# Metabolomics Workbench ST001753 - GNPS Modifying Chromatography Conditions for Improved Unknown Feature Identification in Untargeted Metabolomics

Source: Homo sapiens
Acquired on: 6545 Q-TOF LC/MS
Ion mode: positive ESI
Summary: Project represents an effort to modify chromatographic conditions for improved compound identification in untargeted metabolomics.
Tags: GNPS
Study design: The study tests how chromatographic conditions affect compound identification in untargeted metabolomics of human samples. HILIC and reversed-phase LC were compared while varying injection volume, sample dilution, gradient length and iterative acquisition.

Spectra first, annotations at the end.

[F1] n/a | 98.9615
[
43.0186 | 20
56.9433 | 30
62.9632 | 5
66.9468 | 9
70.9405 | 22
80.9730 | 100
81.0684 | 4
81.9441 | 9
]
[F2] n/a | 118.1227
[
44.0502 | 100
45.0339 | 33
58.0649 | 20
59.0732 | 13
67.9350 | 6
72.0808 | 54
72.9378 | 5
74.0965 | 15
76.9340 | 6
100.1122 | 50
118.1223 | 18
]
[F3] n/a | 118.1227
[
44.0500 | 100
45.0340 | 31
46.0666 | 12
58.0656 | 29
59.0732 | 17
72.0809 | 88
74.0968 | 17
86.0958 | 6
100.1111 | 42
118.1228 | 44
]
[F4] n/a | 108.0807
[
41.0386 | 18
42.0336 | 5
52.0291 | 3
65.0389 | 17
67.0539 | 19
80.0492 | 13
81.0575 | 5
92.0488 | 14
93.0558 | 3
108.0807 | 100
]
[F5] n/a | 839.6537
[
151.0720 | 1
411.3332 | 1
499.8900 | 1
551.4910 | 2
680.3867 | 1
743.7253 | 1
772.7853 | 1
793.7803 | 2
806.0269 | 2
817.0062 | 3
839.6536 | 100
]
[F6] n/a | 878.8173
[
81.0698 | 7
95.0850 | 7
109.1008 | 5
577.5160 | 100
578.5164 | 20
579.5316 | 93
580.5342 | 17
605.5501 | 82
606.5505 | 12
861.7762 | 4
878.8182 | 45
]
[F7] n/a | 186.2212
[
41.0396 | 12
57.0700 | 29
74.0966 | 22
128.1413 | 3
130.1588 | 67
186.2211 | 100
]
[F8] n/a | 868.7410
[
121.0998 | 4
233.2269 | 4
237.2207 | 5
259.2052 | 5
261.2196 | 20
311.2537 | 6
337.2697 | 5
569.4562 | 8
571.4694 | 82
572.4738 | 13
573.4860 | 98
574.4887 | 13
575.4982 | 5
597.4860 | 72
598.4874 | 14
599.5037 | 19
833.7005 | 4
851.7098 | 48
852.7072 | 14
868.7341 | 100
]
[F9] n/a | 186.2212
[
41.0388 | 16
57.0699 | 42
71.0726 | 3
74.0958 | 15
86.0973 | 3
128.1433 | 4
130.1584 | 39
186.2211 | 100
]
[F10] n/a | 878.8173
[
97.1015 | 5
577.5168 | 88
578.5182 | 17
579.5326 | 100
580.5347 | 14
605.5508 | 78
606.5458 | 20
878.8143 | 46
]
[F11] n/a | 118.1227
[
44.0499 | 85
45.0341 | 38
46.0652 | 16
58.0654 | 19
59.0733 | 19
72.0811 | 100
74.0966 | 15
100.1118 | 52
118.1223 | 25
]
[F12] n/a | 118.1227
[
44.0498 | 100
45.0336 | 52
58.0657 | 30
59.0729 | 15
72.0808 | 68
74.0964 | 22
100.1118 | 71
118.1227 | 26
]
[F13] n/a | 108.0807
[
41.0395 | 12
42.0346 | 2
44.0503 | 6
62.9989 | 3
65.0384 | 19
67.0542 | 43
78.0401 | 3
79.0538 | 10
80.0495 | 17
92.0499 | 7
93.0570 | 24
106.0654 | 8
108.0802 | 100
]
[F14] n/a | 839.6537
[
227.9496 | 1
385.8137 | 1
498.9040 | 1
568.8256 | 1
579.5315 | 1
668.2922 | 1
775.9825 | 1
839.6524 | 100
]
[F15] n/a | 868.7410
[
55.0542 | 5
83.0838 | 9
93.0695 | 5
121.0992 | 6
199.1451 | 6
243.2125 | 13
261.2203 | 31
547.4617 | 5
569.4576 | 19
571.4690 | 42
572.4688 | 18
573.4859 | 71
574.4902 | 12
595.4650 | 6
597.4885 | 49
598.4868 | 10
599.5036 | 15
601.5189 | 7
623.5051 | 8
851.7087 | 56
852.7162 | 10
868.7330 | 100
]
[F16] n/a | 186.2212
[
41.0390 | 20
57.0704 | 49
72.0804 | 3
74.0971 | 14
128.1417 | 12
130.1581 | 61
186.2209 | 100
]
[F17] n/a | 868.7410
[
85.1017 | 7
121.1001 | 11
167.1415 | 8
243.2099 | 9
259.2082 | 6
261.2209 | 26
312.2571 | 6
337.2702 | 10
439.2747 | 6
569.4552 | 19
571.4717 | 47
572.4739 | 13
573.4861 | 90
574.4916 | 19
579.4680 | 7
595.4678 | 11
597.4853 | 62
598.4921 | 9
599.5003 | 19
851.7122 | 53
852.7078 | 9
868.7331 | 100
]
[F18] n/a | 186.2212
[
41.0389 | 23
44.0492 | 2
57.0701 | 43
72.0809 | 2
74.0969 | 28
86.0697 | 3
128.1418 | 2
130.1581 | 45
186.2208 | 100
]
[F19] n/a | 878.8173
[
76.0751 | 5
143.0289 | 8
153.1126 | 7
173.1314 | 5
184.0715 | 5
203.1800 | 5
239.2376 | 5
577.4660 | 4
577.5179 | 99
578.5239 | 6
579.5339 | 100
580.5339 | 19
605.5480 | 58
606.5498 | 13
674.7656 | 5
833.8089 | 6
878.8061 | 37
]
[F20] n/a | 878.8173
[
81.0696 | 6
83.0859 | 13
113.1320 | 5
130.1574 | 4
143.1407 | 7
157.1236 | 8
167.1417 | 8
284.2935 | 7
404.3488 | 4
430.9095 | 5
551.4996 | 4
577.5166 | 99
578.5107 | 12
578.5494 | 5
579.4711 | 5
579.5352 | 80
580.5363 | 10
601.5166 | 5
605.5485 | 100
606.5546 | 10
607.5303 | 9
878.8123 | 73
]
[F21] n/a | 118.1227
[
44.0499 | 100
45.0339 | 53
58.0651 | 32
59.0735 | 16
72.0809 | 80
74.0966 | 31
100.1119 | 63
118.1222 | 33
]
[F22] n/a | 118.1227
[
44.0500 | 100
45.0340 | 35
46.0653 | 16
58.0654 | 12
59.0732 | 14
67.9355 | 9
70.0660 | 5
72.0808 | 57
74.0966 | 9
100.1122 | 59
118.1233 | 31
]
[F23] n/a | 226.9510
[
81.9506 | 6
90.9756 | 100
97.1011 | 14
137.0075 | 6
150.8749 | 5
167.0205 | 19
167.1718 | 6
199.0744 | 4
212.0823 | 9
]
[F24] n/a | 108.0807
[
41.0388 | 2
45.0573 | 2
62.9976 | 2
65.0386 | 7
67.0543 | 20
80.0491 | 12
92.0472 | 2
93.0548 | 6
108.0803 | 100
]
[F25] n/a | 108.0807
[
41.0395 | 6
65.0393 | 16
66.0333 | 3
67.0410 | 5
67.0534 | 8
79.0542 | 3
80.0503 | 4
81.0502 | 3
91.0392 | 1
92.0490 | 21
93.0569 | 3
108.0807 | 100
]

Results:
F1 (98.9615): Unassigned.
F2 (118.1227): [M+H]+ of N,N-Diethylethanolamine (C6H15NO); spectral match. CCN(CC)CCO.
Peak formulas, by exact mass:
- 44.0502 C2H6N+ loss of C4H10O
- 45.0339 C2H5O+ loss of C4H11N
- 58.0649 C3H8N+ loss of C3H8O
- 72.0808 C4H10N+ loss of C2H6O
- 74.0965 C4H12N+ loss of C2H4O
- 100.1122 C6H14N+ loss of H2O
- 118.1223 precursor
F3 (118.1227): Putatively N,N-Diethylethanolamine (C6H15NO, [M+H]+): CCN(CC)CCO.
Peak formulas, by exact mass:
- 44.0500 C2H6N+ loss of C4H10O
- 45.0340 C2H5O+ loss of C4H11N
- 58.0656 C3H8N+ loss of C3H8O
- 72.0809 C4H10N+ loss of C2H6O
- 74.0968 C4H12N+ loss of C2H4O
- 100.1111 C6H14N+ loss of H2O
- 118.1228 precursor
F4 (108.0807): Putatively 2,6-Dimethylpyridine (C7H9N, [M+H]+): Cc1cccc(C)n1.
Peak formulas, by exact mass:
- 41.0386 C3H5+ loss of C4H5N
- 42.0336 C2H4N+ loss of C5H6
- 65.0389 C5H5+ loss of C2H5N
- 67.0539 C5H7+ loss of C2H3N
- 80.0492 C5H6N+ loss of C2H4
- 92.0488 C6H6N+ loss of CH4
- 108.0807 precursor
F5 (839.6537): Not annotated.
F6 (878.8173): Lipid: TG 52:1 (C55H104O6, [M+NH4]+).
Peak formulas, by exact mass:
- 81.0698 C6H9+
- 95.0850 C7H11+
- 109.1008 C8H13+
- 577.5160 C37H69O4+
- 579.5316 C37H71O4+
- 605.5501 C39H73O4+
- 878.8182 precursor
F7 (186.2212): The ion is C12H28N+. Class: Organonitrogen compounds.
Peak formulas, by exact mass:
- 57.0700 C4H9+
- 74.0966 C4H12N+
- 130.1588 C8H20N+ loss of C4H8
- 186.2211 precursor
F8 (868.7410): Level 3: TG 52:6 | C55H94O6 | [M+NH4]+.
Peak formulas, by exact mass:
- 237.2207 C16H29O+
- 259.2052 C18H27O+
- 261.2196 C18H29O+
- 569.4562 C37H61O4+
- 571.4694 C37H63O4+
- 573.4860 C37H65O4+
- 597.4860 C39H65O4+
- 599.5037 C39H67O4+
- 833.7005 C55H93O5+ loss of H2O + NH3
- 851.7098 C55H95O6+ loss of NH3
- 852.7072 C54H94NO6+ loss of CH4
- 868.7341 precursor
F9 (186.2212): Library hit: Tributylamine; C12H27N; [M+H]+; CCCCN(CCCC)CCCC.
Peak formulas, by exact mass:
- 57.0699 C4H9+ (piece *CCCC)
- 74.0958 C4H12N+
- 128.1433 C8H18N+ (piece *N(CCCC)CCCC)
- 130.1584 C8H20N+ (piece *N(CCCC)CCCC)
- 186.2211 precursor
F10 (878.8173): Lipid: TG 52:1 (C55H104O6, [M+NH4]+).
Peak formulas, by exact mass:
- 97.1015 C7H13+
- 577.5168 C37H69O4+
- 579.5326 C37H71O4+
- 605.5508 C39H73O4+
- 606.5458 C38H72NO4+
- 878.8143 precursor
F11 (118.1227): N,N-Diethylethanolamine, C6H15NO, [M+H]+, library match (level 2). SMILES C(O)CN(CC)CC.
Peak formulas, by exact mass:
- 44.0499 C2H6N+ loss of C4H10O
- 45.0341 C2H5O+ loss of C4H11N
- 46.0652 C2H8N+ loss of C4H8O
- 58.0654 C3H8N+ loss of C3H8O
- 72.0811 C4H10N+ loss of C2H6O
- 74.0966 C4H12N+ loss of C2H4O
- 100.1118 C6H14N+ loss of H2O
- 118.1223 precursor
F12 (118.1227): Level 2: N,N-Diethylethanolamine | C6H15NO | [M+H]+ | CCN(CC)CCO.
Peak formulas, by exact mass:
- 44.0498 C2H6N+ loss of C4H10O
- 45.0336 C2H5O+ loss of C4H11N
- 58.0657 C3H8N+ loss of C3H8O
- 72.0808 C4H10N+ loss of C2H6O
- 74.0964 C4H12N+ loss of C2H4O
- 100.1118 C6H14N+ loss of H2O
- 118.1227 precursor
F13 (108.0807): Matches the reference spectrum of 2,6-Dimethylpyridine. Formula C7H9N, ion [M+H]+, structure c1ccc(C)nc1C. The spectrum does not separate it from 3,5-Dimethylpyridine (Cc1cncc(C)c1).
Peak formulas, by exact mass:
- 41.0395 C3H5+ loss of C4H5N
- 42.0346 C2H4N+ loss of C5H6
- 65.0384 C5H5+ loss of C2H5N
- 67.0542 C5H7+ loss of C2H3N
- 79.0538 C6H7+ loss of CH3N
- 80.0495 C5H6N+ loss of C2H4
- 92.0499 C6H6N+ loss of CH4
- 93.0570 C6H7N+•
- 108.0802 precursor
F14 (839.6537): No annotation.
F15 (868.7410): Level 3: TG 52:6 | C55H94O6 | [M+NH4]+.
Peak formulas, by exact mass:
- 55.0542 C4H7+
- 93.0695 C7H9+
- 261.2203 C18H29O+
- 569.4576 C37H61O4+
- 571.4690 C37H63O4+
- 573.4859 C37H65O4+
- 597.4885 C39H65O4+
- 599.5036 C39H67O4+
- 601.5189 C39H69O4+
- 851.7087 C55H95O6+ loss of NH3
- 852.7162 C55H96O6+•
- 868.7330 precursor
F16 (186.2212): The ion is C12H28N+. Class: Organonitrogen compounds.
Peak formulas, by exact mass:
- 41.0390 C3H5+
- 57.0704 C4H9+
- 72.0804 C4H10N+
- 74.0971 C4H12N+
- 130.1581 C8H20N+ loss of C4H8
- 186.2209 precursor
F17 (868.7410): Lipid: TG 52:6 (C55H94O6, [M+NH4]+).
Peak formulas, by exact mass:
- 85.1017 C6H13+
- 121.1001 C9H13+
- 243.2099 C18H27+
- 261.2209 C18H29O+
- 569.4552 C37H61O4+
- 571.4717 C37H63O4+
- 573.4861 C37H65O4+
- 597.4853 C39H65O4+
- 598.4921 C39H66O4+•
- 599.5003 C39H67O4+
- 851.7122 C55H95O6+ loss of NH3
- 852.7078 C54H94NO6+ loss of CH4
- 868.7331 precursor
F18 (186.2212): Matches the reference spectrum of Tributylamine. Formula C12H27N, ion [M+H]+, structure CCCCN(CCCC)CCCC.
Peak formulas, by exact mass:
- 57.0701 C4H9+ (piece *CCCC)
- 72.0809 C4H10N+
- 74.0969 C4H12N+
- 130.1581 C8H20N+ (piece *N(CCCC)CCCC)
- 186.2208 precursor
F19 (878.8173): Level 3: TG 52:1 | C55H104O6 | [M+NH4]+.
Peak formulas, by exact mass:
- 76.0751 C3H10NO+
- 173.1314 C13H17+
- 577.5179 C37H69O4+
- 579.5339 C37H71O4+
- 605.5480 C39H73O4+
- 878.8061 precursor
F20 (878.8173): triacylglycerol; TG 52:1; C55H104O6; [M+NH4]+.
Peak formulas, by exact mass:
- 81.0696 C6H9+
- 83.0859 C6H11+
- 113.1320 C8H17+
- 167.1417 C11H19O+
- 284.2935 C18H38NO+
- 551.4996 C35H67O4+
- 577.5166 C37H69O4+
- 578.5107 C36H68NO4+
- 578.5494 C37H72NO3+
- 579.5352 C37H71O4+
- 605.5485 C39H73O4+
- 607.5303 C38H71O5+
- 878.8123 precursor
F21 (118.1227): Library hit: N,N-Diethylethanolamine; C6H15NO; [M+H]+; OCCN(CC)CC.
Peak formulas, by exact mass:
- 44.0499 C2H6N+ loss of C4H10O
- 45.0339 C2H5O+ loss of C4H11N
- 58.0651 C3H8N+ loss of C3H8O
- 72.0809 C4H10N+ loss of C2H6O
- 74.0966 C4H12N+ loss of C2H4O
- 100.1119 C6H14N+ loss of H2O
- 118.1222 precursor
F22 (118.1227): [M+H]+, C6H15NO, C(CO)N(CC)CC, N,N-Diethylethanolamine [level 2].
Peak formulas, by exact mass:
- 44.0500 C2H6N+ loss of C4H10O
- 45.0340 C2H5O+ loss of C4H11N
- 46.0653 C2H8N+ loss of C4H8O
- 58.0654 C3H8N+ loss of C3H8O
- 72.0808 C4H10N+ loss of C2H6O
- 74.0966 C4H12N+ loss of C2H4O
- 100.1122 C6H14N+ loss of H2O
- 118.1233 precursor
F23 (226.9510): Unknown.
F24 (108.0807): Tentative: 2,6-Dimethylpyridine (C7H9N, [M+H]+), Cc1cccc(C)n1, or a close isomer.
Peak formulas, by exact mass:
- 65.0386 C5H5+ loss of C2H5N
- 67.0543 C5H7+ loss of C2H3N
- 80.0491 C5H6N+ loss of C2H4
- 108.0803 precursor
F25 (108.0807): The ion is C7H10N+.
Peak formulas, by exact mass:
- 65.0393 C5H5+ loss of C2H5N
- 66.0333 C4H4N+ loss of C3H6
- 67.0534 C5H7+ loss of C2H3N
- 79.0542 C6H7+ loss of CH3N
- 80.0503 C5H6N+ loss of C2H4
- 92.0490 C6H6N+ loss of CH4
- 93.0569 C6H7N+•
- 108.0807 precursor
